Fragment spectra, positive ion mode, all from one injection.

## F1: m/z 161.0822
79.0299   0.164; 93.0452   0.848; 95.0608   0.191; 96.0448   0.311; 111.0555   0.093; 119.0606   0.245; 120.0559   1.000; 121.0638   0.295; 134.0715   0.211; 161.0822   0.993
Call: The ion is C8H9N4+. It comes off at 0.1 min.
Annotated peaks: 161.0822 = C8H9N4+ precursor | 134.0715 = C7H8N3+ loss of HCN | 121.0638 = C6H7N3+• | 120.0559 = C6H6N3+ loss of C2H3N | 119.0606 = C7H7N2+ loss of CH2N2 | 95.0608 = C5H7N2+ loss of C3H2N2 | 93.0452 = C5H5N2+ loss of C3H4N2 | 79.0299 = C4H3N2+ loss of C4H6N2

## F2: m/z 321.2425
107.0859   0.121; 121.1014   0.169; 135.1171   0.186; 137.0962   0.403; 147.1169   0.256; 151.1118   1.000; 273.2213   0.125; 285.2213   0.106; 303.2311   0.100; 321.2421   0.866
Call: The ion is C20H33O3+. It comes off at 4.5 min.
Annotated peaks: 321.2421 = C20H33O3+ precursor | 285.2213 = C20H29O+ loss of 2 H2O | 273.2213 = C19H29O+ loss of CH4O2 | 151.1118 = C10H15O+ | 147.1169 = C11H15+ | 137.0962 = C9H13O+ | 135.1171 = C10H15+ | 121.1014 = C9H13+ | 107.0859 = C8H11+

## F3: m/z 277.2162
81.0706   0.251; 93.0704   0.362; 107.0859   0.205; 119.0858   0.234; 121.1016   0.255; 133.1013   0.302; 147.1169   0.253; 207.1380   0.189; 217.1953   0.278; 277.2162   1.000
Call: The ion is C18H29O2+. Likely class: Fatty Acyls. It comes off at 5.0 min.
Annotated peaks: 277.2162 = C18H29O2+ precursor | 217.1953 = C16H25+ loss of C2H4O2 | 207.1380 = C13H19O2+ loss of C5H10 | 147.1169 = C11H15+ | 133.1013 = C10H13+ | 121.1016 = C9H13+ | 119.0858 = C9H11+ | 107.0859 = C8H11+ | 93.0704 = C7H9+ | 81.0706 = C6H9+

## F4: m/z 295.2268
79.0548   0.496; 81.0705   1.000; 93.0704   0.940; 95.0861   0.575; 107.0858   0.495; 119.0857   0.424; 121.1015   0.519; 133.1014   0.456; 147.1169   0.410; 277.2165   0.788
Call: The ion is C18H31O3+. It comes off at 5.0 min.
Annotated peaks: 277.2165 = C18H29O2+ loss of H2O | 147.1169 = C11H15+ | 133.1014 = C10H13+ | 121.1015 = C9H13+ | 119.0857 = C9H11+ | 107.0858 = C8H11+ | 95.0861 = C7H11+ | 93.0704 = C7H9+ | 81.0705 = C6H9+ | 79.0548 = C6H7+

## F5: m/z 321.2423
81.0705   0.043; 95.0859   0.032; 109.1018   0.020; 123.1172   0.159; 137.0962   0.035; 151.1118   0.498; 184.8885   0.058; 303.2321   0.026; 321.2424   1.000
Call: The ion is C20H33O3+. It comes off at 5.1 min.
Annotated peaks: 321.2424 = C20H33O3+ precursor | 303.2321 = C20H31O2+ loss of H2O | 151.1118 = C10H15O+ | 137.0962 = C9H13O+ | 123.1172 = C9H15+ | 109.1018 = C8H13+ | 95.0859 = C7H11+ | 81.0705 = C6H9+

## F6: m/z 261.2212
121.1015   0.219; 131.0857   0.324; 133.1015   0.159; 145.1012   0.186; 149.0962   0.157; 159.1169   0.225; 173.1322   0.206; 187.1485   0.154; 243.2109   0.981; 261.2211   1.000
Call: The ion is C18H29O+. Likely class: Fatty Acyls. It comes off at 5.2 min.
Annotated peaks: 261.2211 = C18H29O+ precursor | 243.2109 = C18H27+ loss of H2O | 187.1485 = C14H19+ loss of C4H10O | 173.1322 = C13H17+ loss of C5H12O | 159.1169 = C12H15+ | 149.0962 = C10H13O+ | 145.1012 = C11H13+ | 133.1015 = C10H13+ | 131.0857 = C10H11+ | 121.1015 = C9H13+

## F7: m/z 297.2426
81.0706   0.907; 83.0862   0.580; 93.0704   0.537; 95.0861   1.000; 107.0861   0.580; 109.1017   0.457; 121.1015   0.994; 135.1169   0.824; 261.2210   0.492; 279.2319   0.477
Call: The ion is C18H33O3+. It comes off at 5.4 min.
Annotated peaks: 279.2319 = C18H31O2+ loss of H2O | 261.2210 = C18H29O+ loss of 2 H2O | 135.1169 = C10H15+ | 121.1015 = C9H13+ | 109.1017 = C8H13+ | 107.0861 = C8H11+ | 95.0861 = C7H11+ | 93.0704 = C7H9+ | 83.0862 = C6H11+ | 81.0706 = C6H9+

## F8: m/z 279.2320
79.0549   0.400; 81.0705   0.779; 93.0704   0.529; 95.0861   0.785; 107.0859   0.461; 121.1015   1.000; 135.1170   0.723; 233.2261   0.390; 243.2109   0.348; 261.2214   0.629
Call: The ion is C18H31O2+. Likely class: Fatty Acyls. Possibly an in-source product of F7. It comes off at 5.4 min.
Annotated peaks: 261.2214 = C18H29O+ loss of H2O | 243.2109 = C18H27+ loss of 2 H2O | 233.2261 = C17H29+ loss of CH2O2 | 135.1170 = C10H15+ | 121.1015 = C9H13+ | 107.0859 = C8H11+ | 95.0861 = C7H11+ | 93.0704 = C7H9+ | 81.0705 = C6H9+ | 79.0549 = C6H7+

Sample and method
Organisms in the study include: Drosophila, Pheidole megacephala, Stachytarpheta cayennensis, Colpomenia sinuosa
Mass spectrometer: Q Exactive
Sample: extract: methanol-water (7:3); latitude and longitude as deposited: 21.62 N, 158.02 W; method: C18 reverse phase, positive mode, Q Exactive
Title: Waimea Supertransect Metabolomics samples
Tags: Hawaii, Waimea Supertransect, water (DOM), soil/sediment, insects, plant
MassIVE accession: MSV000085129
